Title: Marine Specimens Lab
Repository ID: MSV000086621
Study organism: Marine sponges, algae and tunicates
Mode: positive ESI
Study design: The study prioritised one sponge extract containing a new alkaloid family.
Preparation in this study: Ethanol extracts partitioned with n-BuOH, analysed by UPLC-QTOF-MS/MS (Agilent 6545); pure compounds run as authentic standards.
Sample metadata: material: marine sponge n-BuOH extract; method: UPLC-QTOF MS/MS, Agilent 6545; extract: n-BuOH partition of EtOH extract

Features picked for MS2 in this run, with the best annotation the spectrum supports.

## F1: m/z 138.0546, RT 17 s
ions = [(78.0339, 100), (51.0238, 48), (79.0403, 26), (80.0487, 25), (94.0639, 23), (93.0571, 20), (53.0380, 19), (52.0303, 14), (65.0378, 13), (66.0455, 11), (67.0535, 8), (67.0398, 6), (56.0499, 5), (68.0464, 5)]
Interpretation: Ion formula C7H8NO2+; adduct and structure open.
Peak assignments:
  m/z 51.0238 C4H3+
  m/z 53.0380 C4H5+
  m/z 56.0499 C3H6N+
  m/z 65.0378 C5H5+
  m/z 67.0535 C5H7+
  m/z 78.0339 C5H4N+
  m/z 80.0487 C5H6N+
  m/z 94.0639 C6H8N+

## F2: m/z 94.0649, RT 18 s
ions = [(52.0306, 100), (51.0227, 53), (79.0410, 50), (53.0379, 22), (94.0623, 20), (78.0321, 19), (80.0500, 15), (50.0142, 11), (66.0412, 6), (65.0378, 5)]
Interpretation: Ion formula C6H8N+; adduct and structure open. Class: Pyridines and derivatives. May be an in-source fragment.
Peak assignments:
  m/z 51.0227 C4H3+
  m/z 53.0379 C4H5+
  m/z 65.0378 C5H5+
  m/z 80.0500 C5H6N+

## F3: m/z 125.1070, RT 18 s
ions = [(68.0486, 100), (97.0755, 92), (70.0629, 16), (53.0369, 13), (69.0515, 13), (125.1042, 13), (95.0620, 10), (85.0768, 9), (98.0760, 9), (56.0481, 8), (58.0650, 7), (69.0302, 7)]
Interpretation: Ion formula C7H13N2+; adduct and structure open.
Peak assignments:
  m/z 56.0481 C3H6N+
  m/z 58.0650 C3H8N+
  m/z 68.0486 C4H6N+
  m/z 85.0768 C4H9N2+
  m/z 97.0755 C5H9N2+

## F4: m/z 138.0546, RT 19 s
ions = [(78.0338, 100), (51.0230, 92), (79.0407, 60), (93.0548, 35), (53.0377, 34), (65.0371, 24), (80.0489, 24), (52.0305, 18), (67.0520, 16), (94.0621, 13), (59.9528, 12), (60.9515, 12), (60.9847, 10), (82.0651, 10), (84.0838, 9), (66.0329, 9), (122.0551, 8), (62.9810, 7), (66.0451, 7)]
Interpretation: Ion formula C7H8NO2+; adduct and structure open.
Peak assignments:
  m/z 51.0230 C4H3+
  m/z 53.0377 C4H5+
  m/z 65.0371 C5H5+
  m/z 66.0329 C4H4N+
  m/z 78.0338 C5H4N+
  m/z 80.0489 C5H6N+
  m/z 82.0651 C5H8N+

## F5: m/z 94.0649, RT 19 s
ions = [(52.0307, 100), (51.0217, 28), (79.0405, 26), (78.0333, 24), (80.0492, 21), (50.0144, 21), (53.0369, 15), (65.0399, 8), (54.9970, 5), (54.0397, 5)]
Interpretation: Ion formula C6H8N+; adduct and structure open. May be an in-source fragment.
Peak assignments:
  m/z 51.0217 C4H3+
  m/z 65.0399 C5H5+
  m/z 78.0333 C5H4N+
  m/z 80.0492 C5H6N+

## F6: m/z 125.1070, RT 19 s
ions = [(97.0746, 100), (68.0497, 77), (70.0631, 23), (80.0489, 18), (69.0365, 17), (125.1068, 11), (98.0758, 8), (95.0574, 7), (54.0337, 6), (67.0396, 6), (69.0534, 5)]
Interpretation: Ion formula C7H13N2+; adduct and structure open.
Peak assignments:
  m/z 54.0337 C3H4N+
  m/z 68.0497 C4H6N+
  m/z 80.0489 C5H6N+
  m/z 97.0746 C5H9N2+
  m/z 125.1068 precursor

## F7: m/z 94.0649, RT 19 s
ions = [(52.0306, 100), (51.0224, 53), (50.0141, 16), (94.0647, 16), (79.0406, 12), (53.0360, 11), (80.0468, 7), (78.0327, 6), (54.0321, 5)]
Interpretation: Ion formula C6H8N+; adduct and structure open. Class: Pyridines and derivatives. May be an in-source fragment.
Peak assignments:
  m/z 51.0224 C4H3+
  m/z 78.0327 C5H4N+
  m/z 94.0647 precursor

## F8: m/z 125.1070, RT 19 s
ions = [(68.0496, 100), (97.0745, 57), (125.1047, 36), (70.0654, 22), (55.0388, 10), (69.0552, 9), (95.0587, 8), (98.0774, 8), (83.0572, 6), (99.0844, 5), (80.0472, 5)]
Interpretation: Ion formula C7H13N2+; adduct and structure open.
Peak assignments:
  m/z 68.0496 C4H6N+
  m/z 70.0654 C4H8N+
  m/z 95.0587 C5H7N2+
  m/z 97.0745 C5H9N2+

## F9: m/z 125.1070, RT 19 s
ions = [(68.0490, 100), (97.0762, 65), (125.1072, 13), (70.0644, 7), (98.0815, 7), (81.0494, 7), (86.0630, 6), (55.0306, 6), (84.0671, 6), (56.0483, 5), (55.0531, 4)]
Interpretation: Ion formula C7H13N2+; adduct and structure open.
Peak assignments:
  m/z 55.0531 C4H7+
  m/z 56.0483 C3H6N+
  m/z 68.0490 C4H6N+
  m/z 70.0644 C4H8N+
  m/z 97.0762 C5H9N2+
  m/z 125.1072 precursor

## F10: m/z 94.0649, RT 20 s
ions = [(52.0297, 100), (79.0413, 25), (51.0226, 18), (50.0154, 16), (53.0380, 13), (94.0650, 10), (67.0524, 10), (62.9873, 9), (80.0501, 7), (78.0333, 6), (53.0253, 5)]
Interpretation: Ion formula C6H8N+; adduct and structure open. May be an in-source fragment.
Peak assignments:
  m/z 51.0226 C4H3+
  m/z 53.0380 C4H5+
  m/z 78.0333 C5H4N+
  m/z 80.0501 C5H6N+
  m/z 94.0650 precursor

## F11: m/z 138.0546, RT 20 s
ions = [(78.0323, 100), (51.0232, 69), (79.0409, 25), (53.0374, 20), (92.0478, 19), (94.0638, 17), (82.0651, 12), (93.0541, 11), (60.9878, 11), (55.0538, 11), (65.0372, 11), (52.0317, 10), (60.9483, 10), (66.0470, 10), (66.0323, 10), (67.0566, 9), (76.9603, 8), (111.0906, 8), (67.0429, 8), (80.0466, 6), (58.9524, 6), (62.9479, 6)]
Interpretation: Ion formula C7H8NO2+; adduct and structure open.
Peak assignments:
  m/z 51.0232 C4H3+
  m/z 53.0374 C4H5+
  m/z 55.0538 C4H7+
  m/z 65.0372 C5H5+
  m/z 66.0323 C4H4N+
  m/z 78.0323 C5H4N+
  m/z 82.0651 C5H8N+
  m/z 94.0638 C6H8N+

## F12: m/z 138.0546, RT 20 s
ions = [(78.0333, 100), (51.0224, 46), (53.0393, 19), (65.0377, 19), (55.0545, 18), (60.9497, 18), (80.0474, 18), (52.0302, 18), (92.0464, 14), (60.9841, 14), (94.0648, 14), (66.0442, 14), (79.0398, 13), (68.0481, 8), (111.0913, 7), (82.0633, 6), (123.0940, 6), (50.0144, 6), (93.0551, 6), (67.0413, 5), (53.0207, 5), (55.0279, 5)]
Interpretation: Ion formula C7H8NO2+; adduct and structure open. Class: Pyridines and derivatives.
Peak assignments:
  m/z 51.0224 C4H3+
  m/z 53.0393 C4H5+
  m/z 55.0545 C4H7+
  m/z 65.0377 C5H5+
  m/z 68.0481 C4H6N+
  m/z 78.0333 C5H4N+
  m/z 94.0648 C6H8N+

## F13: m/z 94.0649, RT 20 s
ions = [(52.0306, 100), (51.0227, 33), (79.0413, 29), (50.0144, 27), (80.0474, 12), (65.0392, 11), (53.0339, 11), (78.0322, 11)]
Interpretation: Ion formula C6H8N+; adduct and structure open. May be an in-source fragment.
Peak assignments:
  m/z 51.0227 C4H3+
  m/z 65.0392 C5H5+

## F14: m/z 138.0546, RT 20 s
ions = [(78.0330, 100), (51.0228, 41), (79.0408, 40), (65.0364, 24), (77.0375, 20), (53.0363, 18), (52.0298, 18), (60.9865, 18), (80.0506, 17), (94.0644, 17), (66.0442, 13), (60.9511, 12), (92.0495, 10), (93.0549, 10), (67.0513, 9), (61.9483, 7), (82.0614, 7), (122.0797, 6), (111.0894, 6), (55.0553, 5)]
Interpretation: Ion formula C7H8NO2+; adduct and structure open. Class: Pyridines and derivatives.
Peak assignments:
  m/z 51.0228 C4H3+
  m/z 55.0553 C4H7+
  m/z 77.0375 C6H5+
  m/z 78.0330 C5H4N+
  m/z 80.0506 C5H6N+
  m/z 92.0495 C6H6N+
  m/z 94.0644 C6H8N+

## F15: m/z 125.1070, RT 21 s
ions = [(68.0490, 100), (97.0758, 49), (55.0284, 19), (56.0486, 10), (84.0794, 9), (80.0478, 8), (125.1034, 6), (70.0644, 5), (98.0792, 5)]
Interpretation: Ion formula C7H13N2+; adduct and structure open.
Peak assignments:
  m/z 55.0284 C2H3N2+
  m/z 56.0486 C3H6N+
  m/z 68.0490 C4H6N+
  m/z 70.0644 C4H8N+
  m/z 84.0794 C5H10N+
  m/z 97.0758 C5H9N2+

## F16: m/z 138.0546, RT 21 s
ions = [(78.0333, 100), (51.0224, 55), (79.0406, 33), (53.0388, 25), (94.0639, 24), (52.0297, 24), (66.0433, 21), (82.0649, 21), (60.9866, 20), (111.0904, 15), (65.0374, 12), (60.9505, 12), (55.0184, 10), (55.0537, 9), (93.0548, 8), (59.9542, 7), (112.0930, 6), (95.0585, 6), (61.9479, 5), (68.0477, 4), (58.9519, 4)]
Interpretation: Ion formula C7H8NO2+; adduct and structure open.
Peak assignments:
  m/z 51.0224 C4H3+
  m/z 53.0388 C4H5+
  m/z 55.0184 C3H3O+
  m/z 55.0537 C4H7+
  m/z 65.0374 C5H5+
  m/z 78.0333 C5H4N+
  m/z 82.0649 C5H8N+
  m/z 94.0639 C6H8N+

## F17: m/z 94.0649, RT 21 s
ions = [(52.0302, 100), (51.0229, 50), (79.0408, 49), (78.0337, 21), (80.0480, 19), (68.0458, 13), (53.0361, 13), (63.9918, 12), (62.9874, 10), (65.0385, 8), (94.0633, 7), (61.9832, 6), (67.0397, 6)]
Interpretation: Ion formula C6H8N+; adduct and structure open. May be an in-source fragment.
Peak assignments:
  m/z 51.0229 C4H3+
  m/z 65.0385 C5H5+
  m/z 78.0337 C5H4N+
  m/z 80.0480 C5H6N+

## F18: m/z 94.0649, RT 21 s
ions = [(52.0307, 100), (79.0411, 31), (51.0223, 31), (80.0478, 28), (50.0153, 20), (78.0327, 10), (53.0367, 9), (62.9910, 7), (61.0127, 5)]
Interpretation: Ion formula C6H8N+; adduct and structure open. May be an in-source fragment.
Peak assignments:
  m/z 51.0223 C4H3+
  m/z 78.0327 C5H4N+

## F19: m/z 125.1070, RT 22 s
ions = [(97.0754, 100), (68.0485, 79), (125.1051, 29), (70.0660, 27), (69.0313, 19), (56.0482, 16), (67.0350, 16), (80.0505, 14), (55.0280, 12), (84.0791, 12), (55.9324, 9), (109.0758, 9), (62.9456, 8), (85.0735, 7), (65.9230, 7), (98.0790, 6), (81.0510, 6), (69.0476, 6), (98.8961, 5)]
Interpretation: Ion formula C7H13N2+; adduct and structure open.
Peak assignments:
  m/z 55.0280 C2H3N2+
  m/z 56.0482 C3H6N+
  m/z 68.0485 C4H6N+
  m/z 70.0660 C4H8N+
  m/z 80.0505 C5H6N+
  m/z 97.0754 C5H9N2+
  m/z 109.0758 C6H9N2+

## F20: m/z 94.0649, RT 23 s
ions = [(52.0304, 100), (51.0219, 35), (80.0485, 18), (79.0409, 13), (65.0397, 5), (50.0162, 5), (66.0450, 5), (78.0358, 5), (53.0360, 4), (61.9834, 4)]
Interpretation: Ion formula C6H8N+; adduct and structure open. May be an in-source fragment.
Peak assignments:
  m/z 51.0219 C4H3+
  m/z 65.0397 C5H5+
  m/z 80.0485 C5H6N+

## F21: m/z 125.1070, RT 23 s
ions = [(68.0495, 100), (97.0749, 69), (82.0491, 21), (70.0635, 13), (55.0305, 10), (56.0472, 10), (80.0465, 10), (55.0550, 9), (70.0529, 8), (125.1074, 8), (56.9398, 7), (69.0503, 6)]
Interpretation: Ion formula C7H13N2+; adduct and structure open.
Peak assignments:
  m/z 55.0550 C4H7+
  m/z 68.0495 C4H6N+
  m/z 97.0749 C5H9N2+
  m/z 125.1074 precursor

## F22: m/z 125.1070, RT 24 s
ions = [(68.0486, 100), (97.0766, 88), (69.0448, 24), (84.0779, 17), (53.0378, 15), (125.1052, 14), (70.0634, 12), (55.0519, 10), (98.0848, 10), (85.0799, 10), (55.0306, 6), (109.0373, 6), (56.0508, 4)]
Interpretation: Ion formula C7H13N2+; adduct and structure open.
Peak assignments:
  m/z 53.0378 C4H5+
  m/z 56.0508 C3H6N+
  m/z 68.0486 C4H6N+
  m/z 69.0448 C3H5N2+
  m/z 97.0766 C5H9N2+

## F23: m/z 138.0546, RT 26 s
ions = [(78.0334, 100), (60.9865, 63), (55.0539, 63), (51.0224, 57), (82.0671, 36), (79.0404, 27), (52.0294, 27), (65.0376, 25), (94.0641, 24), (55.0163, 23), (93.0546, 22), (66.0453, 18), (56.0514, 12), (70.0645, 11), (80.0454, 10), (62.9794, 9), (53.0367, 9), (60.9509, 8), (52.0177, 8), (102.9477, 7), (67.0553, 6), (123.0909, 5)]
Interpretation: Ion formula C7H8NO2+; adduct and structure open.
Peak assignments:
  m/z 51.0224 C4H3+
  m/z 52.0177 C3H2N+
  m/z 55.0163 C3H3O+
  m/z 55.0539 C4H7+
  m/z 65.0376 C5H5+
  m/z 67.0553 C5H7+
  m/z 78.0334 C5H4N+
  m/z 94.0641 C6H8N+

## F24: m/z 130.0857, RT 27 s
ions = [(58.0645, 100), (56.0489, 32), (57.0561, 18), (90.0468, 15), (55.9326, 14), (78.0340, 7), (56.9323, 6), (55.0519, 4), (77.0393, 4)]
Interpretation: Ion formula C6H12NO2+; adduct and structure open.
Peak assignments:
  m/z 56.0489 C3H6N+
  m/z 58.0645 C3H8N+
  m/z 77.0393 C6H5+
  m/z 78.0340 C5H4N+

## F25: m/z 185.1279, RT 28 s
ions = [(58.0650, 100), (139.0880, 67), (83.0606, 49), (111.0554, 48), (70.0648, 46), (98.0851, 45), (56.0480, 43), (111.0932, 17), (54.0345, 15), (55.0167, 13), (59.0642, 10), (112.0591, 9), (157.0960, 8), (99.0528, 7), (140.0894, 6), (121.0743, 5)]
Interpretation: Likely formula C9H16N2O2 ([M+H]+, ion C9H17N2O2+).
Peak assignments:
  m/z 54.0345 C3H4N+
  m/z 55.0167 C3H3O+
  m/z 56.0480 C3H6N+
  m/z 58.0650 C3H8N+
  m/z 70.0648 C4H8N+
  m/z 83.0606 C4H7N2+
  m/z 111.0554 C5H7N2O+
  m/z 157.0960 C7H13N2O2+
